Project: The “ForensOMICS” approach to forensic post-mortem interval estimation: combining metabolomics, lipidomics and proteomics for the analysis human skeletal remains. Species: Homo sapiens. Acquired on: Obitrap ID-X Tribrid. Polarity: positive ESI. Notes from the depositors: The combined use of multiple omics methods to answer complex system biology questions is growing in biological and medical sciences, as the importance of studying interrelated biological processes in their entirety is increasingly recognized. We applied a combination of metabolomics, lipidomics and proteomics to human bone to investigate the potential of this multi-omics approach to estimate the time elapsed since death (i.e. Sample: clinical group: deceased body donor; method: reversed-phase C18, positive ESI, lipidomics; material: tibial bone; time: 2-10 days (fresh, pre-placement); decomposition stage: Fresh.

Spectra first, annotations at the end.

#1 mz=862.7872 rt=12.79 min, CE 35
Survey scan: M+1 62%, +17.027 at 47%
95.0854: 17 C7H11+, 109.1011: 9 C8H13+, 121.1012: 6 C9H13+, 135.1169: 6 C10H15+, 549.4888: 14 C35H65O4+, 561.4888: 8 C36H65O4+, 563.5045: 100 C36H67O4+, 565.5200: 22 C36H69O4+, 575.5048: 27 C37H67O4+, 577.5201: 46 C37H69O4+, 589.5199: 65 C38H69O4+, 591.5363: 16 C38H71O4+, 603.5366: 29 C39H71O4+, 617.5519: 7 C40H73O4+
#2 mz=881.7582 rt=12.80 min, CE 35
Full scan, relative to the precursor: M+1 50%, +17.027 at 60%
95.0856: 1 C7H11+, 97.9715: 1, 97.9754: 2, 109.1012: 1 C8H13+, 265.2539: 1, 577.5197: 3 C37H69O4+, 599.5031: 4, 603.5356: 1 C39H71O4+, 625.5176: 1 C39H70NaO4+, 682.2238: 1, 879.7871: 1, 881.7577: 100 precursor
#3 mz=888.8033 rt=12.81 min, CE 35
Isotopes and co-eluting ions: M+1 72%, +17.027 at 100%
95.0854: 12 C7H11+, 97.1012: 5 C7H13+, 109.1012: 7 C8H13+, 121.1012: 7 C9H13+, 135.1168: 7 C10H15+, 265.2529: 5 C18H33O+, 339.2905: 7 C21H39O3+, 575.5046: 28 C37H67O4+, 589.5201: 100 C38H69O4+, 591.5363: 29 C38H71O4+, 601.5209: 20 C39H69O4+, 603.5358: 42 C39H71O4+, 615.5357: 12 C40H71O4+, 617.5515: 15 C40H73O4+
#4 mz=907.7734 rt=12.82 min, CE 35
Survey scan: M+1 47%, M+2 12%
95.0853: 1 C7H11+, 100.8618: 1, 100.8662: 2, 121.1009: 1 C9H13+, 135.1166: 1 C10H15+, 265.2529: 1 C18H33O+, 603.5359: 5 C39H71O4+, 606.5460: 1, 607.5499: 1, 625.5177: 7, 907.7742: 100 precursor
#5 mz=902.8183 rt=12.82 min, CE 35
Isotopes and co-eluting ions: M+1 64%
95.0855: 6 C7H11+, 121.1012: 4 C9H13+, 265.2529: 5 C18H33O+, 603.5353: 100 C39H71O4+
#6 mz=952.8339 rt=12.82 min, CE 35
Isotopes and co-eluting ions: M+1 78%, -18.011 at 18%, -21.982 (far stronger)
95.0855: 24 C7H11+, 105.0699: 16 C8H9+, 119.0855: 16 C9H11+, 131.0858: 20 C10H11+, 287.2377: 18 C20H31O+, 313.2526: 21 C22H33O+, 339.2909: 15 C24H37N+•, 341.3073: 12 C24H39N+•, 603.5306: 15, 605.5514: 80 C39H73O4+, 625.5199: 21 C41H69O4+, 631.5670: 85 C41H75O4+, 651.5370: 63 C43H71O4+, 653.5518: 100 C43H73O4+
#7 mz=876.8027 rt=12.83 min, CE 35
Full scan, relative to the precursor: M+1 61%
95.0854: 5 C7H11+, 265.2528: 5 C18H33O+, 577.5199: 100 C37H69O4+, 603.5357: 51 C39H71O4+
#8 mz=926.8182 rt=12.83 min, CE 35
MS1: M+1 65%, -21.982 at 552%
95.0854: 8 C7H11+, 105.0698: 6 C8H9+, 119.0856: 5 C9H11+, 121.1011: 6 C9H13+, 133.1011: 6, 203.1796: 16 C15H23+, 269.2267: 14 C20H29+, 287.2373: 17 C20H31O+, 339.2901: 11 C21H39O3+, 341.3062: 12 C21H41O3+, 605.5515: 100 C39H73O4+, 625.5202: 31 C41H69O4+, 627.5357: 27 C41H71O4+

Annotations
1 (862.7872): Lipid: TG 51:2 (C54H100O6, [M+NH4]+).
2 (881.7582): Ion C55H102NaO6+, likely [M+Na]+ of C55H102O6; structure open. Class: Glycerolipids.
3 (888.8033): Level 3: TG 53:3 | C56H102O6 | [M+NH4]+.
4 (907.7734): Ion C57H104NaO6+, likely [M+Na]+ of C57H104O6; structure open. Class: Glycerolipids.
5 (902.8183): [M+NH4]+ of TG 54:3, C57H104O6 (rule-based lipid annotation).
6 (952.8339): Tentative composition C61H110NO6+.
7 (876.8027): Level 3: TG 52:2 | C55H102O6 | [M+NH4]+. Sum composition; the individual chains are not resolved.
8 (926.8182): Ion C59H108NO6+, likely [M+NH4]+ of C59H104O6; structure open. Class: Glycerolipids.
